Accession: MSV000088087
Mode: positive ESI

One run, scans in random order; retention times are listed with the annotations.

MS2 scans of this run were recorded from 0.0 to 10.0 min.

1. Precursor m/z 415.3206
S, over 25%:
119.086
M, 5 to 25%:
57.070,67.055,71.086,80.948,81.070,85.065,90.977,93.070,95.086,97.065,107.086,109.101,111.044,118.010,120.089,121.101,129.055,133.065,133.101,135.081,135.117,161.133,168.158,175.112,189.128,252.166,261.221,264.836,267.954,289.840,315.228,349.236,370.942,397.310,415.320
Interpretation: The ion is C27H43O3+. Confidence 0.98. Elutes at 5.3 min.
Peaks: 57.070: C4H9+ | 67.055: C5H7+ | 71.086: C5H11+ | 81.070: C6H9+ | 85.065: C5H9O+ | 93.070: C7H9+ | 95.086: C7H11+ | 97.065: C6H9O+ | 107.086: C8H11+ | 109.101: C8H13+ | 111.044: C6H7O2+ | 119.086: C9H11+ | 121.101: C9H13+ | 129.055: C6H9O3+ | 133.065: C9H9O+ | 133.101: C10H13+ | 135.081: C9H11O+ | 135.117: C10H15+ | 161.133: C12H17+ | 175.112: C12H15O+ | 189.128: C13H17O+ | 261.221: C18H29O+ | 397.310: C27H41O2+ (loss of H2O) | 415.320: precursor

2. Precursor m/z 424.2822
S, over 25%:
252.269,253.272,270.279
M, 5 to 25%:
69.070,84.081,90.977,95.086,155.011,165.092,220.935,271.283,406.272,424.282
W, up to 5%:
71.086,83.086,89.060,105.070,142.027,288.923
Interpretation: Ion C20H43NO6P+, likely [M+H]+ of C20H42NO6P; structure open. Class: Glycerophospholipids. Confidence 0.87. Elutes at 5.1 min.
Peaks: 69.070: C5H9+ | 71.086: C5H11+ | 83.086: C6H11+ | 84.081: C5H10N+ | 89.060: C4H9O2+ | 95.086: C7H11+ | 105.070: C8H9+ | 142.027: C2H9NO4P+ | 155.011: C3H8O5P+ | 165.092: C10H13O2+ | 252.269: C17H34N+ | 270.279: C17H36NO+ | 406.272: C20H41NO5P+ (loss of H2O) | 424.282: precursor

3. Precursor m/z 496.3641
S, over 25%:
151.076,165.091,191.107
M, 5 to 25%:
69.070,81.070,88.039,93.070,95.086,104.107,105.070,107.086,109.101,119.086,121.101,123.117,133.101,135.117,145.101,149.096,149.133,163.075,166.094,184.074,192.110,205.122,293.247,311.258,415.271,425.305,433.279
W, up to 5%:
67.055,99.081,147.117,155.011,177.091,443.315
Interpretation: Ion C28H50NO6+, likely [M+NH4]+ of C28H46O6; structure open. Confidence 0.96. Elutes at 4.9 min.
Peaks: 67.055: C5H7+ | 69.070: C5H9+ | 81.070: C6H9+ | 93.070: C7H9+ | 95.086: C7H11+ | 99.081: C6H11O+ | 105.070: C8H9+ | 107.086: C8H11+ | 109.101: C8H13+ | 119.086: C9H11+ | 121.101: C9H13+ | 123.117: C9H15+ | 133.101: C10H13+ | 135.117: C10H15+ | 145.101: C11H13+ | 147.117: C11H15+ | 149.096: C10H13O+ | 149.133: C11H17+ | 151.076: C9H11O2+ | 163.075: C10H11O2+ | 165.091: C10H13O2+ | 177.091: C11H13O2+ | 191.107: C12H15O2+ | 205.122: C13H17O2+ | 293.247: C19H33O2+ | 311.258: C19H35O3+ | 425.305: C28H41O3+ (loss of H9NO3)

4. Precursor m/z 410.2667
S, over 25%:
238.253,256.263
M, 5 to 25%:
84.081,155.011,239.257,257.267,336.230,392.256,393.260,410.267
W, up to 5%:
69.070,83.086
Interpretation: Lipid LPE O-14:1 (C19H40NO6P, [M+H]+); chains and positions are not fixed. Confidence 0.93. Elutes at 4.8 min.
Peaks: 69.070: C5H9+ | 83.086: C6H11+ | 84.081: C5H10N+ | 155.011: C3H8O5P+ | 238.253: C16H32N+ | 256.263: C16H34NO+ | 336.230: C16H35NO4P+ (loss of C3H6O2) | 392.256: C19H39NO5P+ (loss of H2O) | 410.267: precursor

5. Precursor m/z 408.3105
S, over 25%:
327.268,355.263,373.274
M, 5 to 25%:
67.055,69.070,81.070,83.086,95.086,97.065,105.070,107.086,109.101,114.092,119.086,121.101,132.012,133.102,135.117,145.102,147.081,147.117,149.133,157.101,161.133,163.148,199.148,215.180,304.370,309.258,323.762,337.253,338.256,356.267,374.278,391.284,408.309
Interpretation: The ion is C24H42NO4+. Class: Steroids and steroid derivatives. Confidence 1.00. Elutes at 4.5 min.
Peaks: 67.055: C5H7+ | 69.070: C5H9+ | 81.070: C6H9+ | 83.086: C6H11+ | 95.086: C7H11+ | 97.065: C6H9O+ | 105.070: C8H9+ | 107.086: C8H11+ | 109.101: C8H13+ | 119.086: C9H11+ | 121.101: C9H13+ | 133.102: C10H13+ | 135.117: C10H15+ | 145.102: C11H13+ | 147.081: C10H11O+ | 147.117: C11H15+ | 149.133: C11H17+ | 157.101: C12H13+ | 161.133: C12H17+ | 163.148: C12H19+ | 199.148: C15H19+ | 215.180: C16H23+ | 309.258: C23H33+ (loss of CH9NO4) | 327.268: C23H35O+ (loss of CH7NO3) | 337.253: C24H33O+ (loss of H9NO3) | 355.263: C24H35O2+ (loss of 2 H2O + NH3) | 373.274: C24H37O3+ (loss of H2O + NH3) | 391.284: C24H39O4+ (loss of NH3) | 408.309: precursor

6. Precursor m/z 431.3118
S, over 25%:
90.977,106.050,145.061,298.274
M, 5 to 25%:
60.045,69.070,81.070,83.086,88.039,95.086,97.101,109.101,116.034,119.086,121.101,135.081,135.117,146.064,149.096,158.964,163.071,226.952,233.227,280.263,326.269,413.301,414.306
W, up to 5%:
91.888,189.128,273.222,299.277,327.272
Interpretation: Ion C22H43N2O6+, likely [M+H]+ of C22H42N2O6; structure open. Class: Carboxylic acids and derivatives. Confidence 0.97. Elutes at 5.3 min.
Chance of each structure for C22H42N2O6 [M+H]+: N-3-hydroxy-13-methyl-hexadecanoyl glycyl-serine, CC(C)CCCCCCCCCCCC(O)CC(=O)NCC(=O)NC(CO)C(=O)O, p=30% | CCCCCCCCCCCCCCC(O)CC(=O)NCC(=O)NC(CO)C(=O)O (in silico), p=3% | CCCC(C)CCCCCCCCCC(O)CC(=O)NCC(=O)NC(CO)C(=O)O, p=3% | something else, p=64%
Peaks: 60.045: C2H6NO+ | 69.070: C5H9+ | 81.070: C6H9+ | 83.086: C6H11+ | 88.039: C3H6NO2+ | 95.086: C7H11+ | 97.101: C7H13+ | 106.050: C3H8NO3+ | 109.101: C8H13+ | 116.034: C4H6NO3+ | 119.086: C9H11+ | 121.101: C9H13+ | 135.081: C9H11O+ | 135.117: C10H15+ | 145.061: C5H9N2O3+ | 149.096: C10H13O+ | 163.071: C5H11N2O4+ | 189.128: C13H17O+ | 233.227: C17H29+ | 273.222: C19H29O+ | 280.263: C18H34NO+ | 298.274: C18H36NO2+ | 326.269: C19H36NO3+ | 413.301: C22H41N2O5+ (loss of H2O)

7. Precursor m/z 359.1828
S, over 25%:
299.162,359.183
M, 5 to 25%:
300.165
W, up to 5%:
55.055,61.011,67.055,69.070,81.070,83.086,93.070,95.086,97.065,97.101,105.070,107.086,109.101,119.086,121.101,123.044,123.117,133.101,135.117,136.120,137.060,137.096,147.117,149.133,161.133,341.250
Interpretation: Ion C19H28NaO5+, likely [M+Na]+ of C19H28O5; structure open. Confidence 0.97. Elutes at 5.1 min.
Peaks: 55.055: C4H7+ | 67.055: C5H7+ | 69.070: C5H9+ | 81.070: C6H9+ | 83.086: C6H11+ | 93.070: C7H9+ | 95.086: C7H11+ | 97.065: C6H9O+ | 97.101: C7H13+ | 105.070: C8H9+ | 107.086: C8H11+ | 109.101: C8H13+ | 119.086: C9H11+ | 121.101: C9H13+ | 123.044: C7H7O2+ | 123.117: C9H15+ | 133.101: C10H13+ | 135.117: C10H15+ | 137.060: C8H9O2+ | 137.096: C9H13O+ | 147.117: C11H15+ | 149.133: C11H17+ | 161.133: C12H17+ | 299.162: C17H24NaO3+ (loss of C2H4O2) | 359.183: precursor

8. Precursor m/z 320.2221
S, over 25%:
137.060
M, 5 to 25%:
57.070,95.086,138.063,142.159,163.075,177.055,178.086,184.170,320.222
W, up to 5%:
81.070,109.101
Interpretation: The ion is C19H30NO3+. Class: Phenols. Confidence 1.00. Elutes at 5.2 min.
Peaks: 57.070: C4H9+ | 81.070: C6H9+ | 95.086: C7H11+ | 109.101: C8H13+ | 137.060: C8H9O2+ | 142.159: C9H20N+ | 163.075: C10H11O2+ | 177.055: C10H9O3+ | 178.086: C10H12NO2+ | 184.170: C11H22NO+ | 320.222: precursor

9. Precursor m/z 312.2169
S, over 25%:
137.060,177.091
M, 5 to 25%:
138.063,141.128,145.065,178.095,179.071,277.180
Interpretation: C17H26O4, [M+NH4]+: 6-Gingerol or an isomer (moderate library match). O(C)c1cc(CCC(=O)CC(O)CCCCC)ccc1O. Belongs to Benzenoids > Phenols. Elutes at 4.4 min.
Peaks: 137.060: C8H9O2+ | 145.065: C10H9O+

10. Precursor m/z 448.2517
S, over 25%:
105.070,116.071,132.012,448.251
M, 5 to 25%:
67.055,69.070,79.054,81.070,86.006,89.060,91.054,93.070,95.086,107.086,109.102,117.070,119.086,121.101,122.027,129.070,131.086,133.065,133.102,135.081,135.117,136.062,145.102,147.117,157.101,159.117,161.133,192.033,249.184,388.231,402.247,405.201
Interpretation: Best formula C25H37NO4S as [M+H]+; not identified further. Elutes at 4.8 min.
Peaks: 67.055: C5H7+ | 69.070: C5H9+ | 79.054: C6H7+ | 81.070: C6H9+ | 86.006: C3H4NS+ | 91.054: C7H7+ | 93.070: C7H9+ | 95.086: C7H11+ | 105.070: C8H9+ | 107.086: C8H11+ | 109.102: C8H13+ | 116.071: C5H10NO2+ | 117.070: C9H9+ | 119.086: C9H11+ | 121.101: C9H13+ | 122.027: C3H8NO2S+ | 129.070: C10H9+ | 131.086: C10H11+ | 132.012: C4H6NO2S+ | 133.065: C9H9O+ | 133.102: C10H13+ | 135.081: C9H11O+ | 135.117: C10H15+ | 145.102: C11H13+ | 147.117: C11H15+ | 157.101: C12H13+ | 159.117: C12H15+ | 161.133: C12H17+ | 192.033: C6H10NO4S+ | 388.231: C23H34NO2S+ (loss of C2H4O2) | 402.247: C24H36NO2S+ (loss of CH2O2) | 448.251: precursor

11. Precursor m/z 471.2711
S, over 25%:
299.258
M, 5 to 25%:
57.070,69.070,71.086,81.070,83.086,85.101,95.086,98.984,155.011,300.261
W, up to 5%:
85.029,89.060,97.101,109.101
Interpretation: Lipid LPG 15:0 (C21H43O9P, [M+H]+); chains and positions are not fixed. Confidence 0.91. Elutes at 5.2 min.
Peaks: 57.070: C4H9+ | 69.070: C5H9+ | 71.086: C5H11+ | 81.070: C6H9+ | 83.086: C6H11+ | 85.029: C4H5O2+ | 85.101: C6H13+ | 89.060: C4H9O2+ | 95.086: C7H11+ | 97.101: C7H13+ | 98.984: H4O4P+ | 109.101: C8H13+ | 155.011: C3H8O5P+ | 299.258: C18H35O3+

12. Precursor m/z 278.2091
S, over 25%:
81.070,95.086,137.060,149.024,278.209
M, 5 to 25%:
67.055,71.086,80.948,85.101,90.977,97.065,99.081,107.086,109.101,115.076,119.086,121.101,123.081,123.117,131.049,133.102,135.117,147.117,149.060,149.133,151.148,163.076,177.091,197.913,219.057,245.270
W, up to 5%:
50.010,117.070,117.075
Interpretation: The ion is C15H29NNaO2+. Another ion of the same compound would help confirm this. Confidence 0.98. Elutes at 4.8 min.
Peaks: 67.055: C5H7+ | 71.086: C5H11+ | 81.070: C6H9+ | 85.101: C6H13+ | 95.086: C7H11+ | 97.065: C6H9O+ | 99.081: C6H11O+ | 107.086: C8H11+ | 109.101: C8H13+ | 115.076: C6H11O2+ | 117.070: C9H9+ | 119.086: C9H11+ | 121.101: C9H13+ | 123.081: C8H11O+ | 123.117: C9H15+ | 133.102: C10H13+ | 135.117: C10H15+ | 147.117: C11H15+ | 149.133: C11H17+ | 151.148: C11H19+ | 278.209: precursor

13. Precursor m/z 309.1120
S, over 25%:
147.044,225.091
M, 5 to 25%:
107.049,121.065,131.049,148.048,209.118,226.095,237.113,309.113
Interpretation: C19H16O4, [M+H]+: Bisdemethoxycurcumin or an isomer (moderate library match). O=C(C=Cc1ccc(O)cc1)CC(=O)C=Cc1ccc(O)cc1 The spectrum does not separate it from 5-hydroxy-1,7-bis(4-hydroxyphenyl)hepta-1,4,6-trien-3-one (O=C(C=Cc1ccc(O)cc1)C=C(O)C=Cc1ccc(O)cc1). Compound class: Phenylpropanoids and polyketides / Diarylheptanoids. Elutes at 4.6 min.
Peaks: 107.049: C7H7O+ | 121.065: C8H9O+ | 131.049: C9H7O+ | 147.044: C9H7O2+ | 225.091: C15H13O2+ (loss of C4H4O2) | 309.113: precursor

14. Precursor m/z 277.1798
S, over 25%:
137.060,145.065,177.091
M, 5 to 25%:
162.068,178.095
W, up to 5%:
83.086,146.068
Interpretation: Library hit: 6-Gingerol; C17H26O4; [M+H-H2O]+; c1(O)ccc(CCC(=O)CC(O)CCCCC)cc1OC. Belongs to Benzenoids > Phenols. Elutes at 4.4 min.
Peaks: 83.086: C6H11+ | 137.060: C8H9O2+ | 145.065: C10H9O+ | 177.091: C11H13O2+

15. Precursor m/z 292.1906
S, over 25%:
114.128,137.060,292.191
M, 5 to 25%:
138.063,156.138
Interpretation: The ion is C17H26NO3+. Class: Phenols. Confidence 1.00. Elutes at 4.6 min.
Peaks: 114.128: C7H16N+ | 137.060: C8H9O2+ | 156.138: C9H18NO+ | 292.191: precursor

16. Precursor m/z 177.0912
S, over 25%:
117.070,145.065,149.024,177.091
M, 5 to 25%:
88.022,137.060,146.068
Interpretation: The ion is C11H13O2+. Confidence 1.00. Elutes at 4.4 min.
Peaks: 117.070: C9H9+ (loss of C2H4O2) | 137.060: C8H9O2+ (loss of C3H4) | 145.065: C10H9O+ (loss of CH4O) | 177.091: precursor

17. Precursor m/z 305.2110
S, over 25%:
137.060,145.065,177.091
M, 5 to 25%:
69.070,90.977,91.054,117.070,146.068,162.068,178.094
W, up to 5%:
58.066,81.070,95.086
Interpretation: The ion is C19H29O3+. Confidence 1.00. Elutes at 5.0 min.
Peaks: 69.070: C5H9+ | 81.070: C6H9+ | 91.054: C7H7+ | 95.086: C7H11+ | 117.070: C9H9+ | 137.060: C8H9O2+ | 145.065: C10H9O+ | 177.091: C11H13O2+

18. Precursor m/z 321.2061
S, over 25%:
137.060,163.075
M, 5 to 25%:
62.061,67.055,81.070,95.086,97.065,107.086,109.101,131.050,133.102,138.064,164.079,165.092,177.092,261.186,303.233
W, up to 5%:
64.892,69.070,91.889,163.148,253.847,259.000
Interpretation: The ion is C19H29O4+. Confidence 0.99. Elutes at 4.8 min.
Chance of each structure: CCCCCC=CC(CCc1ccc(O)c(OC)c1)OC(C)=O as [M+H]+ (in silico), p=11% | CCCCCC(CC(O)CCc1ccc(O)c(OC)c1)OC(C)=O as [M+H-H2O]+, p=5% | 5-hydroxy-1-(4-hydroxy-3-methoxyphenyl)dodec-6-en-3-one, CCCCCC=CC(O)CC(=O)CCc1ccc(O)c(OC)c1 as [M+H]+, p=4% | something else, p=80%
Peaks: 67.055: C5H7+ | 69.070: C5H9+ | 81.070: C6H9+ | 95.086: C7H11+ | 97.065: C6H9O+ | 107.086: C8H11+ | 109.101: C8H13+ | 131.050: C9H7O+ | 133.102: C10H13+ | 137.060: C8H9O2+ | 163.075: C10H11O2+ | 163.148: C12H19+ | 165.092: C10H13O2+ | 177.092: C11H13O2+ | 261.186: C17H25O2+ (loss of C2H4O2)
